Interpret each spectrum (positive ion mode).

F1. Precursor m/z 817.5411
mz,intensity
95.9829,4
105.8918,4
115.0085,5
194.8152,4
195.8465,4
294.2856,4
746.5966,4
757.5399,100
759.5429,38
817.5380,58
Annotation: Unknown. RT = 11.9 min

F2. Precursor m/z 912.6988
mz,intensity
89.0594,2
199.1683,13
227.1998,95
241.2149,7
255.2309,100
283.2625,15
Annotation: Unassigned. RT = 12.4 min

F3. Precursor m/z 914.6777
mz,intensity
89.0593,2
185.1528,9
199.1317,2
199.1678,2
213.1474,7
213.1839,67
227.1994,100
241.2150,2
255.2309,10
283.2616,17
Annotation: Not annotated. RT = 11.5 min

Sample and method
Source given for the study: environmental samples
Acquired on: LTQ Orbitrap Elite
Material: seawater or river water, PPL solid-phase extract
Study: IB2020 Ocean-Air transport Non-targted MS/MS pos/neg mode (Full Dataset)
